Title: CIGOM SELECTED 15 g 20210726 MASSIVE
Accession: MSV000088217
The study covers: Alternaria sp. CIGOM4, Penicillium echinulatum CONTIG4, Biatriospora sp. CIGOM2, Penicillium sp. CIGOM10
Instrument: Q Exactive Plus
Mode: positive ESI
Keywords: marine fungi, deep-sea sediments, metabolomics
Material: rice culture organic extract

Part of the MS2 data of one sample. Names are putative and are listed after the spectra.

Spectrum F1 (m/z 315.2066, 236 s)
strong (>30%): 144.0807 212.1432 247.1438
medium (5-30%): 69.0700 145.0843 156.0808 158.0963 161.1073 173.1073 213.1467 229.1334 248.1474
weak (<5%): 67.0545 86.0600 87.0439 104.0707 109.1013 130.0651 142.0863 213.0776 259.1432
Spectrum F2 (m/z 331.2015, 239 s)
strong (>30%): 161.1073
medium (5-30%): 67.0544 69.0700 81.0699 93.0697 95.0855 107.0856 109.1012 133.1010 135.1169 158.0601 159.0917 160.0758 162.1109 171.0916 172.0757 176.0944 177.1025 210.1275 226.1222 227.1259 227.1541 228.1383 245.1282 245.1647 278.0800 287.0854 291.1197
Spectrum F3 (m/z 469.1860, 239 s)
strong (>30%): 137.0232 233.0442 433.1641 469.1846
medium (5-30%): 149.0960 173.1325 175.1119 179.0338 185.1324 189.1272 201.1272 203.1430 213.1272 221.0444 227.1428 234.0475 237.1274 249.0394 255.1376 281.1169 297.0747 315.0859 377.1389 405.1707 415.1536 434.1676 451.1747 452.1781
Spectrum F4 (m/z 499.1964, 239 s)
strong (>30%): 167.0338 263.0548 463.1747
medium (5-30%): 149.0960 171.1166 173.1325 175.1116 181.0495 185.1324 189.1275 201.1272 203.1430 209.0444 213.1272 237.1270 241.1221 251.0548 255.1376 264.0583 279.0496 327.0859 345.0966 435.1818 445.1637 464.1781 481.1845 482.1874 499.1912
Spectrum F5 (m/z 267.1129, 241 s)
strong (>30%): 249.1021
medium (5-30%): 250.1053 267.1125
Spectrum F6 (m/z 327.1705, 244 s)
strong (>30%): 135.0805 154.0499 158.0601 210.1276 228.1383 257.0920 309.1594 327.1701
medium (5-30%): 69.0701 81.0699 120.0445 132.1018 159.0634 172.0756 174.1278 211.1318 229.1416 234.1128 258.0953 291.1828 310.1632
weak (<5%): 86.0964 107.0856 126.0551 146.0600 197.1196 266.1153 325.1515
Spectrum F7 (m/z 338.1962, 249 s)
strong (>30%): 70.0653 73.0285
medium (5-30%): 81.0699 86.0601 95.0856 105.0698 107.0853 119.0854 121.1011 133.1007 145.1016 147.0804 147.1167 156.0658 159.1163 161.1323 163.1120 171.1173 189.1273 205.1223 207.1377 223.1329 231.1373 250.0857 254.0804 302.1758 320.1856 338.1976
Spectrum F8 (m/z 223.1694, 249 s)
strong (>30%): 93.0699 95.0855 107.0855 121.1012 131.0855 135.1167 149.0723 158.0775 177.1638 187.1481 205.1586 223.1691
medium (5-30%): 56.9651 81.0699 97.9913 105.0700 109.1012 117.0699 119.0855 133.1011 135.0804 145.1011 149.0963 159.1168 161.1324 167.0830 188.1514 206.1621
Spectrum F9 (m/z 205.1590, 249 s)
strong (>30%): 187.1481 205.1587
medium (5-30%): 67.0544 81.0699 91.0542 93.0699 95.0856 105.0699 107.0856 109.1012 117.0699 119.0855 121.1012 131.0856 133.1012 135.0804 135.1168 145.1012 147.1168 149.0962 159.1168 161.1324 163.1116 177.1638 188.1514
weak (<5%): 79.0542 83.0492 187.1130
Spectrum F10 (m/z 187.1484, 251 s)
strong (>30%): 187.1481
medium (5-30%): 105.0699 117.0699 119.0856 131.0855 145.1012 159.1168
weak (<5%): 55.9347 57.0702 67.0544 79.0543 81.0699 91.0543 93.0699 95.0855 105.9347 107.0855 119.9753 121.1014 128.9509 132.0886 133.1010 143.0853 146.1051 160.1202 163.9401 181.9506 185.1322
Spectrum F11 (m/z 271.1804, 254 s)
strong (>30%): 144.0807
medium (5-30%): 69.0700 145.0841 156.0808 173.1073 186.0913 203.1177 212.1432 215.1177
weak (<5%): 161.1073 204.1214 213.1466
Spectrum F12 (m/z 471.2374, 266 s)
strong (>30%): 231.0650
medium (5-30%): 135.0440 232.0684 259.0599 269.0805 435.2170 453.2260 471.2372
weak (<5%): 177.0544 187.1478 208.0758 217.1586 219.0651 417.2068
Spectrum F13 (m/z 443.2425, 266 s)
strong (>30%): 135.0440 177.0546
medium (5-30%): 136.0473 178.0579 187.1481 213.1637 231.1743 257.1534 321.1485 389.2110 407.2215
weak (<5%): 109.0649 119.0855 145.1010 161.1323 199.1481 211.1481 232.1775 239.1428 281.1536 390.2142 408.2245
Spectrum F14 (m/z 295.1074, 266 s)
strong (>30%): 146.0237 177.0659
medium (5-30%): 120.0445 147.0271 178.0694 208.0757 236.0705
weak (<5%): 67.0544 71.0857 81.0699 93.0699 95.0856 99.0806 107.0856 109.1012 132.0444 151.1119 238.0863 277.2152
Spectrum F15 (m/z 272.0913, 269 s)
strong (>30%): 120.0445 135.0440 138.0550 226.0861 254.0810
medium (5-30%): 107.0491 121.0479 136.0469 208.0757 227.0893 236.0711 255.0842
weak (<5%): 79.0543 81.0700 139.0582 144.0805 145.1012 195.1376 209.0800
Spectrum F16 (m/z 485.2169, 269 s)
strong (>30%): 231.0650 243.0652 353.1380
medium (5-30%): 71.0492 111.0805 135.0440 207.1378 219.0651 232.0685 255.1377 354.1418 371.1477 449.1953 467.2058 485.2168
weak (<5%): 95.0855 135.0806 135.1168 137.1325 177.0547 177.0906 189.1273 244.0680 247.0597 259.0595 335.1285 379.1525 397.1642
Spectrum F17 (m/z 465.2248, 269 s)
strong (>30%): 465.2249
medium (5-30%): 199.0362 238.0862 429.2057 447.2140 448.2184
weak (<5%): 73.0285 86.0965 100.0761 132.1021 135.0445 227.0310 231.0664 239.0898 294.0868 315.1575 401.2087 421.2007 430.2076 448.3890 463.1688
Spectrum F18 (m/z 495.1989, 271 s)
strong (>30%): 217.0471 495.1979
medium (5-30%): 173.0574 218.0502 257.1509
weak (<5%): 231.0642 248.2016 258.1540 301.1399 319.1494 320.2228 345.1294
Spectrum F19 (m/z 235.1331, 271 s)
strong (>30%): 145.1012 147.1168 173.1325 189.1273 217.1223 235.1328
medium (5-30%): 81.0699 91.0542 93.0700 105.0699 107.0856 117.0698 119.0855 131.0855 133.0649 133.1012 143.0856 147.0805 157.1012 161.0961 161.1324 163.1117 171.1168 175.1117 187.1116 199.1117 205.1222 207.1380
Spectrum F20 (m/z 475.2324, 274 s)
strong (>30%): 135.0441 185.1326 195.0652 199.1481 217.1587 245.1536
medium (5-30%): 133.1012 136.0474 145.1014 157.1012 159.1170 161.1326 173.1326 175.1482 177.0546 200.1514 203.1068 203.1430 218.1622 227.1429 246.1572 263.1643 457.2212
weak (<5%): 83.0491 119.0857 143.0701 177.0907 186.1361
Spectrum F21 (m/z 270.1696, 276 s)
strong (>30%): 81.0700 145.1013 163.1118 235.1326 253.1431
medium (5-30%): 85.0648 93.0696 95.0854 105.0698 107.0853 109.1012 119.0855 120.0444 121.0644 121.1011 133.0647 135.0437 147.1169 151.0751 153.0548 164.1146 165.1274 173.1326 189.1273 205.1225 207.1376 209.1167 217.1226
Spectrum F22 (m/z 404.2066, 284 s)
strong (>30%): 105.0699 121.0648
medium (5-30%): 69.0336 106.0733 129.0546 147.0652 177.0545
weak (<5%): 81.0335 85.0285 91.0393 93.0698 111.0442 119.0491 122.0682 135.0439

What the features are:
F1 (315.2066): Likely formula C19H26N2O2 ([M+H]+, ion C19H27N2O2+). Likely class: Indoles and derivatives.
Fragment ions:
- m/z 69.0700 C5H9+
- m/z 86.0600 C4H8NO+
- m/z 104.0707 C4H10NO2+
- m/z 144.0807 C10H10N+
- m/z 156.0808 C11H10N+
- m/z 158.0963 C11H12N+
- m/z 161.1073 C10H13N2+
- m/z 173.1073 C11H13N2+
- m/z 212.1432 C15H18N+
- m/z 229.1334 C14H17N2O+
- m/z 247.1438 C14H19N2O2+
Possible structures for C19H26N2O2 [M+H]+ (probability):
- C=CC(C)(C)c1[nH]c2ccccc2c1CCNC(=O)CCCO (in silico) (0.14)
- something else (0.86)
F2 (331.2015): Tentative composition C19H27N2O3+.
Fragment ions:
- m/z 67.0544 C5H7+
- m/z 69.0700 C5H9+
- m/z 81.0699 C6H9+
- m/z 93.0697 C7H9+
- m/z 95.0855 C7H11+
- m/z 107.0856 C8H11+
- m/z 109.1012 C8H13+
- m/z 133.1010 C10H13+
- m/z 135.1169 C10H15+
- m/z 158.0601 C10H8NO+
- m/z 159.0917 C10H11N2+
- m/z 160.0758 C10H10NO+
- m/z 161.1073 C10H13N2+
- m/z 171.0916 C11H11N2+
- m/z 172.0757 C11H10NO+
- m/z 176.0944 C10H12N2O+•
- m/z 177.1025 C10H13N2O+
- m/z 210.1275 C15H16N+
- m/z 226.1222 C15H16NO+
- m/z 227.1541 C15H19N2+
- m/z 228.1383 C15H18NO+
- m/z 245.1282 C14H17N2O2+
- m/z 245.1647 C15H21N2O+
F3 (469.1860): Tentative composition C26H29O8+.
Fragment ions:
- m/z 137.0232 C7H5O3+
- m/z 149.0960 C10H13O+
- m/z 173.1325 C13H17+
- m/z 175.1119 C12H15O+
- m/z 179.0338 C9H7O4+
- m/z 185.1324 C14H17+
- m/z 189.1272 C13H17O+
- m/z 201.1272 C14H17O+
- m/z 203.1430 C14H19O+
- m/z 213.1272 C15H17O+
- m/z 221.0444 C11H9O5+
- m/z 227.1428 C16H19O+
- m/z 233.0442 C12H9O5+
- m/z 237.1274 C17H17O+
- m/z 249.0394 C12H9O6+
- m/z 255.1376 C17H19O2+
- m/z 281.1169 C18H17O3+
- m/z 315.0859 C17H15O6+
- m/z 377.1389 C23H21O5+
- m/z 405.1707 C25H25O5+
- m/z 415.1536 C26H23O5+
- m/z 433.1641 C26H25O6+
- m/z 451.1747 C26H27O7+
- m/z 469.1846 C26H29O8+ (precursor)
F4 (499.1964): Tentative composition C27H31O9+.
Fragment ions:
- m/z 149.0960 C10H13O+
- m/z 167.0338 C8H7O4+
- m/z 171.1166 C13H15+
- m/z 173.1325 C13H17+
- m/z 175.1116 C12H15O+
- m/z 181.0495 C9H9O4+
- m/z 185.1324 C14H17+
- m/z 189.1275 C13H17O+
- m/z 201.1272 C14H17O+
- m/z 203.1430 C14H19O+
- m/z 209.0444 C10H9O5+
- m/z 213.1272 C15H17O+
- m/z 237.1270 C17H17O+
- m/z 241.1221 C16H17O2+
- m/z 251.0548 C12H11O6+
- m/z 255.1376 C17H19O2+
- m/z 263.0548 C13H11O6+
- m/z 279.0496 C13H11O7+
- m/z 327.0859 C18H15O6+
- m/z 345.0966 C18H17O7+
- m/z 445.1637 C27H25O6+
- m/z 463.1747 C27H27O7+
- m/z 481.1845 C27H29O8+
- m/z 499.1912 C27H31O9+ (precursor)
F5 (267.1129): Likely formula C16H14N2O2 ([M+H]+, ion C16H15N2O2+).
Fragment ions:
- m/z 249.1021 C16H13N2O+
- m/z 267.1125 C16H15N2O2+ (precursor)
F6 (327.1705): Tentative composition C19H23N2O3+.
Fragment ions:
- m/z 69.0701 C5H9+
- m/z 81.0699 C6H9+
- m/z 86.0964 C5H12N+
- m/z 107.0856 C8H11+
- m/z 120.0445 C7H6NO+
- m/z 132.1018 C6H14NO2+
- m/z 135.0805 C9H11O+
- m/z 146.0600 C9H8NO+
- m/z 154.0499 C7H8NO3+
- m/z 158.0601 C10H8NO+
- m/z 172.0756 C11H10NO+
- m/z 174.1278 C12H16N+
- m/z 210.1276 C15H16N+
- m/z 228.1383 C15H18NO+
- m/z 234.1128 C13H16NO3+
- m/z 257.0920 C14H13N2O3+
- m/z 309.1594 C19H21N2O2+
- m/z 327.1701 C19H23N2O3+ (precursor)
F7 (338.1962): Likely formula C18H27NO5 ([M+H]+, ion C18H28NO5+).
Fragment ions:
- m/z 70.0653 C4H8N+
- m/z 73.0285 C3H5O2+
- m/z 81.0699 C6H9+
- m/z 86.0601 C4H8NO+
- m/z 95.0856 C7H11+
- m/z 105.0698 C8H9+
- m/z 107.0853 C8H11+
- m/z 119.0854 C9H11+
- m/z 121.1011 C9H13+
- m/z 133.1007 C10H13+
- m/z 145.1016 C11H13+
- m/z 147.0804 C10H11O+
- m/z 147.1167 C11H15+
- m/z 156.0658 C7H10NO3+
- m/z 159.1163 C12H15+
- m/z 161.1323 C12H17+
- m/z 163.1120 C11H15O+
- m/z 171.1173 C13H15+
- m/z 189.1273 C13H17O+
- m/z 205.1223 C13H17O2+
- m/z 207.1377 C13H19O2+
- m/z 223.1329 C13H19O3+
- m/z 231.1373 C15H19O2+
- m/z 302.1758 C18H24NO3+
- m/z 320.1856 C18H26NO4+
- m/z 338.1976 C18H28NO5+ (precursor)
F8 (223.1694): Ion formula C14H23O2+; adduct and structure open.
Fragment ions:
- m/z 81.0699 C6H9+
- m/z 93.0699 C7H9+
- m/z 95.0855 C7H11+
- m/z 105.0700 C8H9+
- m/z 107.0855 C8H11+
- m/z 109.1012 C8H13+
- m/z 117.0699 C9H9+
- m/z 119.0855 C9H11+
- m/z 121.1012 C9H13+
- m/z 133.1011 C10H13+
- m/z 135.0804 C9H11O+
- m/z 135.1167 C10H15+
- m/z 145.1011 C11H13+
- m/z 149.0963 C10H13O+
- m/z 159.1168 C12H15+
- m/z 161.1324 C12H17+
- m/z 177.1638 C13H21+
- m/z 187.1481 C14H19+
- m/z 205.1586 C14H21O+
- m/z 223.1691 C14H23O2+ (precursor)
F9 (205.1590): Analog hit: b-Caryophyllene oxide | C=C1CCC2OC2(C)CCC2C1CC2(C)C | [M+H]+ | delta -16.0313 | -CH4. (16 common, 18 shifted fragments) So [M+H]+ of C14H20O. Treat the relationship as a lead only. Possibly an in-source product of F8.
Fragment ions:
- m/z 67.0544 C5H7+
- m/z 79.0542 C6H7+
- m/z 81.0699 C6H9+
- m/z 83.0492 C5H7O+
- m/z 91.0542 C7H7+
- m/z 93.0699 C7H9+
- m/z 95.0856 C7H11+
- m/z 105.0699 C8H9+
- m/z 107.0856 C8H11+
- m/z 109.1012 C8H13+
- m/z 117.0699 C9H9+
- m/z 119.0855 C9H11+
- m/z 121.1012 C9H13+
- m/z 131.0856 C10H11+
- m/z 133.1012 C10H13+
- m/z 135.0804 C9H11O+
- m/z 135.1168 C10H15+
- m/z 145.1012 C11H13+
- m/z 147.1168 C11H15+
- m/z 149.0962 C10H13O+
- m/z 159.1168 C12H15+
- m/z 161.1324 C12H17+
- m/z 163.1116 C11H15O+
- m/z 177.1638 C13H21+
- m/z 187.1481 C14H19+
- m/z 205.1587 C14H21O+ (precursor)
F10 (187.1484): Ion formula C14H19+; adduct and structure open.
Fragment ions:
- m/z 57.0702 C4H9+
- m/z 67.0544 C5H7+
- m/z 79.0543 C6H7+
- m/z 81.0699 C6H9+
- m/z 91.0543 C7H7+
- m/z 93.0699 C7H9+
- m/z 95.0855 C7H11+
- m/z 105.0699 C8H9+
- m/z 107.0855 C8H11+
- m/z 117.0699 C9H9+
- m/z 119.0856 C9H11+
- m/z 121.1014 C9H13+
- m/z 131.0855 C10H11+
- m/z 133.1010 C10H13+
- m/z 143.0853 C11H11+
- m/z 145.1012 C11H13+
- m/z 159.1168 C12H15+
- m/z 187.1481 C14H19+ (precursor)
F11 (271.1804): Likely formula C17H22N2O ([M+H]+, ion C17H23N2O+). Likely class: Indoles and derivatives.
Fragment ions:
- m/z 69.0700 C5H9+
- m/z 144.0807 C10H10N+
- m/z 156.0808 C11H10N+
- m/z 173.1073 C11H13N2+
- m/z 186.0913 C12H12NO+
- m/z 203.1177 C12H15N2O+
- m/z 212.1432 C15H18N+
- m/z 215.1177 C13H15N2O+
Possible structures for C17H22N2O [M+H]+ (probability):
- N-[2-[2-(3-methylbut-2-enyl)-1H-indol-3-yl]ethyl]acetamide, CC(=O)NCCc1c(CC=C(C)C)[nH]c2ccccc12 (0.17)
- Brocaeloid C, C=CC(C)(C)c1[nH]c2ccccc2c1CCNC(C)=O (0.05)
- something else (0.78)
F12 (471.2374): Likely formula C27H34O7 ([M+H]+, ion C27H35O7+). Likely class: Naphthopyrans.
Fragment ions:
- m/z 135.0440 C8H7O2+
- m/z 231.0650 C13H11O4+
- m/z 259.0599 C14H11O5+
- m/z 269.0805 C16H13O4+
- m/z 435.2170 C27H31O5+
- m/z 453.2260 C27H33O6+
- m/z 471.2372 C27H35O7+ (precursor)
Possible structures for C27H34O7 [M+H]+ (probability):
- Arigsugacin I, COc1ccc(-c2cc3c(c(=O)o2)CC2(O)C(C)(CCC4(O)C(C)(C)C(O)CCC24C)O3)cc1 (0.06)
- COc1ccc(-c2cc3c(c(=O)o2)C(O)C2C(C)(CCC4(O)C(C)(C)C(O)CCC24C)O3)cc1 (in silico) (0.04)
- something else (0.90)
F13 (443.2425): Likely formula C26H34O6 ([M+H]+, ion C26H35O6+).
Fragment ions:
- m/z 135.0440 C8H7O2+
- m/z 177.0546 C10H9O3+
- m/z 187.1481 C14H19+
- m/z 211.1481 C16H19+
- m/z 213.1637 C16H21+
- m/z 231.1743 C16H23O+
- m/z 239.1428 C17H19O+
- m/z 257.1534 C17H21O2+
- m/z 389.2110 C26H29O3+
- m/z 407.2215 C26H31O4+
F14 (295.1074): Tentative: cyclopenin (C17H14N2O3, [M+H]+), CN1C(=O)c2ccccc2NC(=O)C12OC2c1ccccc1, or a close isomer. Class: Organoheterocyclic compounds / Benzodiazepines.
Fragment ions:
- m/z 120.0445 C7H6NO+
- m/z 132.0444 C8H6NO+
- m/z 177.0659 C9H9N2O2+
- m/z 208.0757 C14H10NO+
- m/z 236.0705 C15H10NO2+
F15 (272.0913): Likely formula C15H13NO4 ([M+H]+, ion C15H14NO4+).
Fragment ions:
- m/z 107.0491 C7H7O+
- m/z 120.0445 C7H6NO+
- m/z 135.0440 C8H7O2+
- m/z 138.0550 C7H8NO2+
- m/z 208.0757 C14H10NO+
- m/z 226.0861 C14H12NO2+
- m/z 236.0711 C15H10NO2+
- m/z 254.0810 C15H12NO3+
Possible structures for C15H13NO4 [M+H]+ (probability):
- 2-[[carboxy(phenyl)methyl]amino]benzoic acid, O=C(O)c1ccccc1NC(C(=O)O)c1ccccc1 (0.28)
- something else (0.72)
F16 (485.2169): Likely formula C27H32O8 ([M+H]+, ion C27H33O8+).
Fragment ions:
- m/z 71.0492 C4H7O+
- m/z 111.0805 C7H11O+
- m/z 135.0440 C8H7O2+
- m/z 135.1168 C10H15+
- m/z 177.0547 C10H9O3+
- m/z 207.1378 C13H19O2+
- m/z 219.0651 C12H11O4+
- m/z 231.0650 C13H11O4+
- m/z 243.0652 C14H11O4+
- m/z 255.1377 C17H19O2+
- m/z 353.1380 C21H21O5+
- m/z 397.1642 C23H25O6+
- m/z 449.1953 C27H29O6+
- m/z 467.2058 C27H31O7+
- m/z 485.2168 C27H33O8+ (precursor)
Possible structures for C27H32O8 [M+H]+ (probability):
- Arisugacin O, COc1ccc(-c2cc3c(c(=O)o2)CC2(O)C(C)(CCC4(O)C(C)(C)C(O)CC(=O)C24C)O3)cc1 (0.16)
- Isoterreulactone A, COc1ccc(-c2cc3c(c(=O)o2)CC2(O)C(C)(CCC4(O)C(C)(C)OC(=O)CCC42C)O3)cc1 (0.07)
- COc1ccc(-c2cc3c(c(=O)o2)CC2C(C)(CCC4(O)C(C)(C)OC(=O)C(O)CC24C)O3)cc1 (0.03)
- something else (0.74)
F17 (465.2248): Likely formula C26H34O6 ([M+Na]+, ion C26H34NaO6+). This ion alone may not settle the call.
Fragment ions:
- m/z 73.0285 C3H5O2+
- m/z 199.0362 C10H8NaO3+
- m/z 227.0310 C11H8NaO4+
- m/z 315.1575 C17H24NaO4+
- m/z 447.2140 C26H32NaO5+
- m/z 465.2249 C26H34NaO6+ (precursor)
F18 (495.1989): Likely formula C26H32O8 ([M+Na]+, ion C26H32NaO8+).
Fragment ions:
- m/z 173.0574 C9H10NaO2+
- m/z 217.0471 C10H10NaO4+
- m/z 257.1509 C15H22NaO2+
- m/z 495.1979 C26H32NaO8+ (precursor)
F19 (235.1331): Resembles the [M+H]+ spectrum of a known compound (CC(C(=O)O)=C1CCC2(C)CCC(=O)C(C)C2C1=O, m/z 265.1434); the precursor differs by -CH2O. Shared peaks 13, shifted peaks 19. So [M+H]+ of C14H18O3. The link is tentative.
Fragment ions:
- m/z 81.0699 C6H9+
- m/z 91.0542 C7H7+
- m/z 93.0700 C7H9+
- m/z 105.0699 C8H9+
- m/z 107.0856 C8H11+
- m/z 117.0698 C9H9+
- m/z 119.0855 C9H11+
- m/z 131.0855 C10H11+
- m/z 133.1012 C10H13+
- m/z 143.0856 C11H11+
- m/z 145.1012 C11H13+
- m/z 147.0805 C10H11O+
- m/z 147.1168 C11H15+
- m/z 161.0961 C11H13O+
- m/z 161.1324 C12H17+
- m/z 163.1117 C11H15O+
- m/z 171.1168 C13H15+
- m/z 173.1325 C13H17+
- m/z 175.1117 C12H15O+
- m/z 189.1273 C13H17O+
- m/z 199.1117 C14H15O+
- m/z 205.1222 C13H17O2+
- m/z 207.1380 C13H19O2+
- m/z 217.1223 C14H17O2+
- m/z 235.1328 C14H19O3+ (precursor)
F20 (475.2324): Tentative composition C26H35O8+.
Fragment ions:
- m/z 83.0491 C5H7O+
- m/z 119.0857 C9H11+
- m/z 133.1012 C10H13+
- m/z 135.0441 C8H7O2+
- m/z 143.0701 C7H11O3+
- m/z 145.1014 C11H13+
- m/z 157.1012 C12H13+
- m/z 159.1170 C12H15+
- m/z 161.1326 C12H17+
- m/z 173.1326 C13H17+
- m/z 175.1482 C13H19+
- m/z 177.0546 C10H9O3+
- m/z 185.1326 C14H17+
- m/z 195.0652 C10H11O4+
- m/z 199.1481 C15H19+
- m/z 203.1068 C13H15O2+
- m/z 203.1430 C14H19O+
- m/z 217.1587 C15H21O+
- m/z 227.1429 C16H19O+
- m/z 245.1536 C16H21O2+
- m/z 263.1643 C16H23O3+
- m/z 457.2212 C26H33O7+
F21 (270.1696): Ion formula C14H24NO4+; adduct and structure open.
Fragment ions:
- m/z 81.0700 C6H9+
- m/z 85.0648 C5H9O+
- m/z 93.0696 C7H9+
- m/z 95.0854 C7H11+
- m/z 105.0698 C8H9+
- m/z 107.0853 C8H11+
- m/z 109.1012 C8H13+
- m/z 119.0855 C9H11+
- m/z 121.0644 C8H9O+
- m/z 121.1011 C9H13+
- m/z 133.0647 C9H9O+
- m/z 135.0437 C8H7O2+
- m/z 145.1013 C11H13+
- m/z 147.1169 C11H15+
- m/z 151.0751 C9H11O2+
- m/z 153.0548 C8H9O3+
- m/z 163.1118 C11H15O+
- m/z 165.1274 C11H17O+
- m/z 173.1326 C13H17+
- m/z 189.1273 C13H17O+
- m/z 205.1225 C13H17O2+
- m/z 207.1376 C13H19O2+
- m/z 209.1167 C12H17O3+
- m/z 217.1226 C14H17O2+
- m/z 235.1326 C14H19O3+
- m/z 253.1431 C14H21O4+
F22 (404.2066): Likely formula C22H26O6 ([M+NH4]+, ion C22H30NO6+).
Fragment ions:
- m/z 69.0336 C4H5O+
- m/z 105.0699 C8H9+
- m/z 111.0442 C6H7O2+
- m/z 121.0648 C8H9O+
- m/z 129.0546 C6H9O3+
- m/z 147.0652 C6H11O4+
- m/z 177.0545 C10H9O3+
Possible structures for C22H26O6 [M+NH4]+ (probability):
- Cc1ccc(C2OC3COC(c4ccc(C)cc4)OC3C(C(O)CO)O2)cc1 (0.47)
- Cc1ccc(C2OCC(C(O)C(O)C3COC(c4ccc(C)cc4)O3)O2)cc1 (0.09)
- Cc1ccccc1C1OC2COC(c3ccccc3C)OC2C(C(O)CO)O1 (0.04)
- Cc1ccc(C2OCC(C3OC(c4ccc(C)cc4)OC3C(O)CO)O2)cc1 (0.03)
- something else (0.37)
